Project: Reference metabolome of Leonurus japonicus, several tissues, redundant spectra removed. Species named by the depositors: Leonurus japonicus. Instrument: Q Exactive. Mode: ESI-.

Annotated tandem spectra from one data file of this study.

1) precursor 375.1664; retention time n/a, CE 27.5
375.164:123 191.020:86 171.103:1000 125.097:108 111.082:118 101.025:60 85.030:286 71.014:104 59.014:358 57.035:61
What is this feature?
Best ion formula, uncertain: C17H27O9-. Estimated probability 0.72.
Assigned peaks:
  57.035 C3H5O-
  59.014 C2H3O2-
  71.014 C3H3O2-
  85.030 C4H5O2-
  101.025 C4H5O3-
  111.082 C7H11O-
  125.097 C8H13O-
  171.103 C9H15O3-
  191.020 C6H7O7-
  375.164 C17H27O9- precursor

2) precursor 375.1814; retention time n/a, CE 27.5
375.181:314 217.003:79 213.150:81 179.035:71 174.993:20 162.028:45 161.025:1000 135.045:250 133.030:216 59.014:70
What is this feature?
Composition C21H27O6-; not identified further. Class: Cinnamic acids and derivatives. Estimated probability 1.00.
Assigned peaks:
  59.014 C2H3O2-
  133.030 C8H5O2-
  135.045 C8H7O2-
  161.025 C9H5O3-
  179.035 C9H7O4-
  213.150 C12H21O3-
  375.181 C21H27O6- precursor

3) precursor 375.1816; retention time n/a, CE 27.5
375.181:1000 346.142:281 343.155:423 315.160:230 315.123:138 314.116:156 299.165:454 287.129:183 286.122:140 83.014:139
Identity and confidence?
Composition C21H27O6-; not identified further. Estimated probability 1.00.
Assigned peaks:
  83.014 C4H3O2-
  286.122 C17H18O4-•
  287.129 C17H19O4- (C4H8O2 lost)
  299.165 C19H23O3- (C2H4O3 lost)
  314.116 C18H18O5-•
  315.123 C18H19O5- (C3H8O lost)
  315.160 C19H23O4- (C2H4O2 lost)
  343.155 C20H23O5- (CH4O lost)
  346.142 C19H22O6-•
  375.181 C21H27O6- precursor

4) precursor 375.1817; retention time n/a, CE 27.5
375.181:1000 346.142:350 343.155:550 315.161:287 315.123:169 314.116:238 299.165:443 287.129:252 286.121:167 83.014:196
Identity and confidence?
Composition C21H27O6-; not identified further. Estimated probability 1.00.
Assigned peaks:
  83.014 C4H3O2-
  286.121 C17H18O4-•
  287.129 C17H19O4- (C4H8O2 lost)
  314.116 C18H18O5-•
  315.123 C18H19O5- (C3H8O lost)
  315.161 C19H23O4- (C2H4O2 lost)
  343.155 C20H23O5- (CH4O lost)
  346.142 C19H22O6-•
  375.181 C21H27O6- precursor

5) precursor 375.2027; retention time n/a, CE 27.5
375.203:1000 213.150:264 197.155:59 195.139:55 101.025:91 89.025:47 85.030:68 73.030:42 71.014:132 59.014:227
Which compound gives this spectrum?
Ion C18H31O8-, likely [M-H]- of C18H32O8; structure open. Estimated probability 0.96.
Assigned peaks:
  59.014 C2H3O2-
  71.014 C3H3O2-
  73.030 C3H5O2-
  85.030 C4H5O2-
  89.025 C3H5O3-
  101.025 C4H5O3-
  195.139 C12H19O2-
  197.155 C12H21O2-
  213.150 C12H21O3-
  375.203 C18H31O8- precursor
Ranked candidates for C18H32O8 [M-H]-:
  O=C(O)CCCCCCCC=CCCOC1OC(CO)C(O)C(O)C1O, p=0.25
  other, p=0.75

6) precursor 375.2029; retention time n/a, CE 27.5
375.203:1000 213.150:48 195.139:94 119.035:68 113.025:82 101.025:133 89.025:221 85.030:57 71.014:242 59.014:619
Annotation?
Ion C18H31O8-, likely [M-H]- of C18H32O8; structure open. Estimated probability 0.99.
Assigned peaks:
  59.014 C2H3O2-
  71.014 C3H3O2-
  85.030 C4H5O2-
  89.025 C3H5O3-
  101.025 C4H5O3-
  113.025 C5H5O3-
  119.035 C4H7O4-
  195.139 C12H19O2-
  213.150 C12H21O3-
  375.203 C18H31O8- precursor
Ranked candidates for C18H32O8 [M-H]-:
  O=C(O)CCCCCCCC=CCCOC1OC(CO)C(O)C(O)C1O, p=0.25
  other, p=0.75

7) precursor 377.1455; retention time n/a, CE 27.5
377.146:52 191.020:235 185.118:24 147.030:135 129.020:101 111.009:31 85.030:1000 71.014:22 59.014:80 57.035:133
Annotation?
Ion C16H25O10-, likely [M-H]- of C16H26O10; structure open. Estimated probability 0.99.
Assigned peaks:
  57.035 C3H5O-
  59.014 C2H3O2-
  85.030 C4H5O2-
  129.020 C5H5O4-
  147.030 C5H7O5-
  191.020 C6H7O7-
  377.146 C16H25O10- precursor

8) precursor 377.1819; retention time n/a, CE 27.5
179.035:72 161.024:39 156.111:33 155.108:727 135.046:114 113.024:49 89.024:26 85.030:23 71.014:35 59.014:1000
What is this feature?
Composition C17H29O9-; not identified further. Estimated probability 0.98.
Assigned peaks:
  59.014 C2H3O2-
  113.024 C5H5O3-
  135.046 C8H7O2-
  155.108 C9H15O2-
  179.035 C9H7O4-

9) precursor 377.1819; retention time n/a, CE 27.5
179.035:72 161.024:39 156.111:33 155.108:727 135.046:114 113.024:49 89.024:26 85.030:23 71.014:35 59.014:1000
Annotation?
Composition C17H29O9-; not identified further. Estimated probability 0.98.
Assigned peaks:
  59.014 C2H3O2-
  113.024 C5H5O3-
  135.046 C8H7O2-
  155.108 C9H15O2-
  179.035 C9H7O4-

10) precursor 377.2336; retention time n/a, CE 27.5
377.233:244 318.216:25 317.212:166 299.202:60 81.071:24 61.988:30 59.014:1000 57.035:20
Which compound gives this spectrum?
Best ion formula, uncertain: C22H33O5-. Estimated probability 0.88.
Assigned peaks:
  59.014 C2H3O2-
  299.202 C20H27O2- (C2H6O3 lost)
  317.212 C20H29O3- (C2H4O2 lost)
  377.233 C22H33O5- precursor

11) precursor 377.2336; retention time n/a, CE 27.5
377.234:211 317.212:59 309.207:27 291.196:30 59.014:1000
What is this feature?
Best ion formula, uncertain: C22H33O5-. Estimated probability 0.88.
Assigned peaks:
  59.014 C2H3O2-
  317.212 C20H29O3- (C2H4O2 lost)
  377.234 C22H33O5- precursor

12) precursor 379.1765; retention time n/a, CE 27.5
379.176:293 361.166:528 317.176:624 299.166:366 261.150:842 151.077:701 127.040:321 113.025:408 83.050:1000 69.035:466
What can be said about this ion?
Ion C20H27O7-, likely [M-H]- of C20H28O7; structure open. Estimated probability 0.99.
Assigned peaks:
  69.035 C4H5O-
  83.050 C5H7O-
  113.025 C5H5O3-
  127.040 C6H7O3-
  151.077 C9H11O2-
  261.150 C16H21O3-
  299.166 C19H23O3- (CH4O4 lost)
  317.176 C19H25O4- (CH2O3 lost)
  361.166 C20H25O6- (H2O lost)
  379.176 C20H27O7- precursor

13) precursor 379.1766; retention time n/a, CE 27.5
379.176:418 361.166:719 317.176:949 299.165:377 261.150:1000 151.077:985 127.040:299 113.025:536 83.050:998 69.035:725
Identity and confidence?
Ion C20H27O7-, likely [M-H]- of C20H28O7; structure open. Estimated probability 0.99.
Assigned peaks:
  69.035 C4H5O-
  83.050 C5H7O-
  113.025 C5H5O3-
  127.040 C6H7O3-
  151.077 C9H11O2-
  261.150 C16H21O3-
  299.165 C19H23O3- (CH4O4 lost)
  317.176 C19H25O4- (CH2O3 lost)
  361.166 C20H25O6- (H2O lost)
  379.176 C20H27O7- precursor

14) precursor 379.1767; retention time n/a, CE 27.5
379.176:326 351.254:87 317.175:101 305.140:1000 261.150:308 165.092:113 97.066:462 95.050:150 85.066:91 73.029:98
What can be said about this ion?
Composition C20H27O7-; not identified further. Estimated probability 0.99.
Assigned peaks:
  73.029 C3H5O2-
  85.066 C5H9O-
  95.050 C6H7O-
  97.066 C6H9O-
  165.092 C10H13O2-
  261.150 C16H21O3-
  305.140 C17H21O5- (C3H6O2 lost)
  379.176 C20H27O7- precursor

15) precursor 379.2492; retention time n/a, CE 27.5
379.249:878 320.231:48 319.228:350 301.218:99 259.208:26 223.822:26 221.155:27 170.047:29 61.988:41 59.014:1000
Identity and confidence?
Composition C22H35O5-; not identified further. Estimated probability 1.00.
Assigned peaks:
  59.014 C2H3O2-
  301.218 C20H29O2- (C2H6O3 lost)
  319.228 C20H31O3- (C2H4O2 lost)
  379.249 C22H35O5- precursor

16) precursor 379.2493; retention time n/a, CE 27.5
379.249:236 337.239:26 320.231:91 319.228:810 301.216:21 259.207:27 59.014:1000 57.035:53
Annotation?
Composition C22H35O5-; not identified further. Class: Prenol lipids. Estimated probability 1.00.
Assigned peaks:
  57.035 C3H5O-
  59.014 C2H3O2-
  319.228 C20H31O3- (C2H4O2 lost)
  379.249 C22H35O5- precursor

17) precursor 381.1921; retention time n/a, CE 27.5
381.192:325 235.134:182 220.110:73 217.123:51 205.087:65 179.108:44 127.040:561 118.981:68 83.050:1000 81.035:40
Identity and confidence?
Composition C20H29O7-; not identified further. Estimated probability 0.97.
Assigned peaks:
  81.035 C5H5O-
  83.050 C5H7O-
  127.040 C6H7O3-
  179.108 C11H15O2-
  205.087 C12H13O3-
  217.123 C14H17O2-
  235.134 C14H19O3-
  381.192 C20H29O7- precursor

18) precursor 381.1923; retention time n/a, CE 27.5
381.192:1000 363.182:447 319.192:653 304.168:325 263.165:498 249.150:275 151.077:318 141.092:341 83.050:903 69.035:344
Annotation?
Composition C20H29O7-; not identified further. Estimated probability 1.00.
Assigned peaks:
  69.035 C4H5O-
  83.050 C5H7O-
  141.092 C8H13O2-
  151.077 C9H11O2-
  249.150 C15H21O3-
  263.165 C16H23O3-
  304.168 C18H24O4-•
  319.192 C19H27O4- (CH2O3 lost)
  363.182 C20H27O6- (H2O lost)
  381.192 C20H29O7- precursor

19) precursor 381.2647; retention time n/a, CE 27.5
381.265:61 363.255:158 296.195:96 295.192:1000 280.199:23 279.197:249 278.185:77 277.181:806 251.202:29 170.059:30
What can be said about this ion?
Ion C22H37O5-, likely [M-H]- of C22H38O5; structure open. Estimated probability 0.99.
Assigned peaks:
  277.181 C17H25O3-
  279.197 C17H27O3-
  295.192 C17H27O4- (C5H10O lost)
  363.255 C22H35O4- (H2O lost)
  381.265 C22H37O5- precursor

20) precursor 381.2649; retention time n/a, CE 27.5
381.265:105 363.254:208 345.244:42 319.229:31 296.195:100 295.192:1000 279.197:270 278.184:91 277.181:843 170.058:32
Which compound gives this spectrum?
Ion C22H37O5-, likely [M-H]- of C22H38O5; structure open. Estimated probability 0.99.
Assigned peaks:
  277.181 C17H25O3-
  279.197 C17H27O3-
  295.192 C17H27O4- (C5H10O lost)
  345.244 C22H33O3- (2 H2O lost)
  363.254 C22H35O4- (H2O lost)
  381.265 C22H37O5- precursor

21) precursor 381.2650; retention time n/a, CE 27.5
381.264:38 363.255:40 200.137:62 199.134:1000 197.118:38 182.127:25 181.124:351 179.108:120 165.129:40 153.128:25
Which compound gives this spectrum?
Composition C22H37O5-; not identified further. Estimated probability 1.00.
Assigned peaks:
  165.129 C11H17O-
  179.108 C11H15O2-
  181.124 C11H17O2-
  199.134 C11H19O3-
  363.255 C22H35O4- (H2O lost)
  381.264 C22H37O5- precursor

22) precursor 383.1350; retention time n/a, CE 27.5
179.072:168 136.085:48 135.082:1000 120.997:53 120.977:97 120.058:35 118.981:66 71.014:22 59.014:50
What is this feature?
Ion C18H23O9-, likely [M-H]- of C18H24O9; structure open. Estimated probability 0.91.
Assigned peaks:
  59.014 C2H3O2-
  135.082 C9H11O-
  179.072 C10H11O3-

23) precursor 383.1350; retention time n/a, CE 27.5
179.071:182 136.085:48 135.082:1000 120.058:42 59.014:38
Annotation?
Ion C18H23O9-, likely [M-H]- of C18H24O9; structure open. Estimated probability 0.91.
Assigned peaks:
  135.082 C9H11O-
  179.071 C10H11O3-

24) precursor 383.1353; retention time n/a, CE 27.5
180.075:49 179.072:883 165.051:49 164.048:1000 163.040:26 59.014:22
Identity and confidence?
Ion C18H23O9-, likely [M-H]- of C18H24O9; structure open. Estimated probability 0.97.
Assigned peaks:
  164.048 C9H8O3-•
  179.072 C10H11O3-

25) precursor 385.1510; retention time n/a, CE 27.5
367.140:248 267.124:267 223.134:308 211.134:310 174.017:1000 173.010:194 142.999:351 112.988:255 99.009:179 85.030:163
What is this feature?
Ion C18H25O9-, likely [M-H]- of C18H26O9; structure open. Estimated probability 0.97.
Assigned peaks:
  85.030 C4H5O2-
  99.009 C4H3O3-
  112.988 C4HO4-
  142.999 C5H3O5-
  173.010 C6H5O6-
  174.017 C6H6O6-•
  211.134 C12H19O3-
  223.134 C13H19O3-
  267.124 C14H19O5-
  367.140 C18H23O8- (H2O lost)

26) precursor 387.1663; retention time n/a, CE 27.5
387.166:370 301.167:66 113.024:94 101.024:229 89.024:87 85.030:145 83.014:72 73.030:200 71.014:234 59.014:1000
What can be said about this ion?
Ion C18H27O9-, likely [M-H]- of C18H28O9; structure open. Class: Prenol lipids. Estimated probability 0.99.
Assigned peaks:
  59.014 C2H3O2-
  71.014 C3H3O2-
  73.030 C3H5O2-
  83.014 C4H3O2-
  85.030 C4H5O2-
  89.024 C3H5O3-
  101.024 C4H5O3-
  113.024 C5H5O3-
  301.167 C15H25O6- (C3H2O3 lost)
  387.166 C18H27O9- precursor
Ranked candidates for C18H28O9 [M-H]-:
  CC(=O)OCC1OC(OCC=C(C)CCC=C(C)C(=O)O)C(O)C(O)C1O (in silico), p=0.19
  CC(=O)OCC1OC(OCC(C)=CCCC(C)=CC(=O)O)C(O)C(O)C1O (in silico), p=0.04
  other, p=0.77

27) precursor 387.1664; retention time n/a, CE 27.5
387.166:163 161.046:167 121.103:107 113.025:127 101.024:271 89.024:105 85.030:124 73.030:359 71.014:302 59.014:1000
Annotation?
Ion C18H27O9-, likely [M-H]- of C18H28O9; structure open. Estimated probability 0.99.
Assigned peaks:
  59.014 C2H3O2-
  71.014 C3H3O2-
  73.030 C3H5O2-
  85.030 C4H5O2-
  89.024 C3H5O3-
  101.024 C4H5O3-
  113.025 C5H5O3-
  121.103 C9H13-
  161.046 C6H9O5-
  387.166 C18H27O9- precursor
Ranked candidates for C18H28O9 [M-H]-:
  CC(=O)OCC1OC(OCC=C(C)CCC=C(C)C(=O)O)C(O)C(O)C1O (in silico), p=0.19
  CC(=O)OCC1OC(OCC(C)=CCCC(C)=CC(=O)O)C(O)C(O)C1O (in silico), p=0.04
  other, p=0.77

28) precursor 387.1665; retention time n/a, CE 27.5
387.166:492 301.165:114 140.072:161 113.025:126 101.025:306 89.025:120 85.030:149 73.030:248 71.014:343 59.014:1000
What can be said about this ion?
Ion C18H27O9-, likely [M-H]- of C18H28O9; structure open. Class: Prenol lipids. Estimated probability 0.98.
Assigned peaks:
  59.014 C2H3O2-
  71.014 C3H3O2-
  73.030 C3H5O2-
  85.030 C4H5O2-
  89.025 C3H5O3-
  101.025 C4H5O3-
  113.025 C5H5O3-
  387.166 C18H27O9- precursor
Ranked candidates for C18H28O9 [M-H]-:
  CC(=O)OCC1OC(OCC=C(C)CCC=C(C)C(=O)O)C(O)C(O)C1O (in silico), p=0.19
  CC(=O)OCC1OC(OCC(C)=CCCC(C)=CC(=O)O)C(O)C(O)C1O (in silico), p=0.04
  other, p=0.77

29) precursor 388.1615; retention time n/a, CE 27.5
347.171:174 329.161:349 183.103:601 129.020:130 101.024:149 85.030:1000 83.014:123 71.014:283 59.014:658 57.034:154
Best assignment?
Best ion formula, uncertain: C17H26NO9-. Estimated probability 0.63.
Assigned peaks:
  57.034 C3H5O-
  59.014 C2H3O2-
  71.014 C3H3O2-
  83.014 C4H3O2-
  85.030 C4H5O2-
  101.024 C4H5O3-
  129.020 C5H5O4-
  183.103 C10H15O3-
  329.161 C16H25O7- (CHNO2 lost)

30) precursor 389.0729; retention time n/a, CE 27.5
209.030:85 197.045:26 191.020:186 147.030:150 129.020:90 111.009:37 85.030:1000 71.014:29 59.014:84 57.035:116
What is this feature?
Ion C15H17O12-, likely [M-H]- of C15H18O12; structure open. Estimated probability 0.99.
Assigned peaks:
  57.035 C3H5O-
  59.014 C2H3O2-
  85.030 C4H5O2-
  129.020 C5H5O4-
  147.030 C5H7O5-
  191.020 C6H7O7-
  209.030 C6H9O8-
Ranked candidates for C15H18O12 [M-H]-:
  COc1cc(C(=O)OC(C(=O)O)C(O)C(O)C(O)C(=O)O)cc(OC)c1O (in silico), p=0.21
  other, p=0.79

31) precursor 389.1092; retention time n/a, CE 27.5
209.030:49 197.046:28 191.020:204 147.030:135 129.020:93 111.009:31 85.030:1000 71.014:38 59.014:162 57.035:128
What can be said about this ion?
Ion C16H21O11-, likely [M-H]- of C16H22O11; structure open. Estimated probability 0.96.
Assigned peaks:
  57.035 C3H5O-
  59.014 C2H3O2-
  85.030 C4H5O2-
  129.020 C5H5O4-
  147.030 C5H7O5-
  191.020 C6H7O7-
  209.030 C6H9O8-

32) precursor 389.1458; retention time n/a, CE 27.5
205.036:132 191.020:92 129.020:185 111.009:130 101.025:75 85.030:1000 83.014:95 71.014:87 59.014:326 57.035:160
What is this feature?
Ion C17H25O10-, likely [M-H]- of C17H26O10; structure open. Estimated probability 0.86.
Assigned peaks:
  57.035 C3H5O-
  59.014 C2H3O2-
  71.014 C3H3O2-
  83.014 C4H3O2-
  85.030 C4H5O2-
  101.025 C4H5O3-
  111.009 C5H3O3-
  129.020 C5H5O4-
  191.020 C6H7O7-
  205.036 C7H9O7-

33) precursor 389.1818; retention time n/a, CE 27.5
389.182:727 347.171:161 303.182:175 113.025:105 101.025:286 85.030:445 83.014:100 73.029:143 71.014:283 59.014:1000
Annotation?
Ion C18H29O9-, likely [M-H]- of C18H30O9; structure open. Estimated probability 0.94.
Assigned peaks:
  59.014 C2H3O2-
  71.014 C3H3O2-
  73.029 C3H5O2-
  83.014 C4H3O2-
  85.030 C4H5O2-
  101.025 C4H5O3-
  113.025 C5H5O3-
  303.182 C15H27O6- (C3H2O3 lost)
  347.171 C16H27O8- (C2H2O lost)
  389.182 C18H29O9- precursor

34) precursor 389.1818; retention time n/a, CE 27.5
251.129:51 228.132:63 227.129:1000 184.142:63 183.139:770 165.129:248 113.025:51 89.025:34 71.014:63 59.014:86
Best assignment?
Ion C18H29O9-, likely [M-H]- of C18H30O9; structure open. Estimated probability 0.99.
Assigned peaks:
  59.014 C2H3O2-
  71.014 C3H3O2-
  113.025 C5H5O3-
  165.129 C11H17O-
  183.139 C11H19O2-
  227.129 C12H19O4-
  251.129 C14H19O4-

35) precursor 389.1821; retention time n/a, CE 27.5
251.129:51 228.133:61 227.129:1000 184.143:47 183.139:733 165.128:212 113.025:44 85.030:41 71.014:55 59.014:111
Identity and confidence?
Ion C18H29O9-, likely [M-H]- of C18H30O9; structure open. Estimated probability 0.99.
Assigned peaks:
  59.014 C2H3O2-
  71.014 C3H3O2-
  85.030 C4H5O2-
  113.025 C5H5O3-
  165.128 C11H17O-
  183.139 C11H19O2-
  227.129 C12H19O4-
  251.129 C14H19O4-

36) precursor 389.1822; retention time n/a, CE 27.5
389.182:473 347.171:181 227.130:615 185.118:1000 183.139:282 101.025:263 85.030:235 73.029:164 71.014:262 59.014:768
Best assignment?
Composition C18H29O9-; not identified further. Estimated probability 0.99.
Assigned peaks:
  59.014 C2H3O2-
  71.014 C3H3O2-
  73.029 C3H5O2-
  85.030 C4H5O2-
  101.025 C4H5O3-
  183.139 C11H19O2-
  185.118 C10H17O3-
  227.130 C12H19O4-
  347.171 C16H27O8- (C2H2O lost)
  389.182 C18H29O9- precursor

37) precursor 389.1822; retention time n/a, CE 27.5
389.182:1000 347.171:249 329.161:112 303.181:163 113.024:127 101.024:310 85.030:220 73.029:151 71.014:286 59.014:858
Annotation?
Composition C18H29O9-; not identified further. Estimated probability 1.00.
Assigned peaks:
  59.014 C2H3O2-
  71.014 C3H3O2-
  73.029 C3H5O2-
  85.030 C4H5O2-
  101.024 C4H5O3-
  113.024 C5H5O3-
  303.181 C15H27O6- (C3H2O3 lost)
  329.161 C16H25O7- (C2H4O2 lost)
  347.171 C16H27O8- (C2H2O lost)
  389.182 C18H29O9- precursor

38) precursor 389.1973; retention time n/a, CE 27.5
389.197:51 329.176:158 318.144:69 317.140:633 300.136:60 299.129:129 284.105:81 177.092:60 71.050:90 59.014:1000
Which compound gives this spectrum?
Composition C22H29O6-; not identified further. Estimated probability 1.00.
Assigned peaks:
  59.014 C2H3O2-
  71.050 C4H7O-
  177.092 C11H13O2-
  299.129 C18H19O4- (C4H10O2 lost)
  317.140 C18H21O5- (C4H8O lost)
  329.176 C20H25O4- (C2H4O2 lost)
  389.197 C22H29O6- precursor
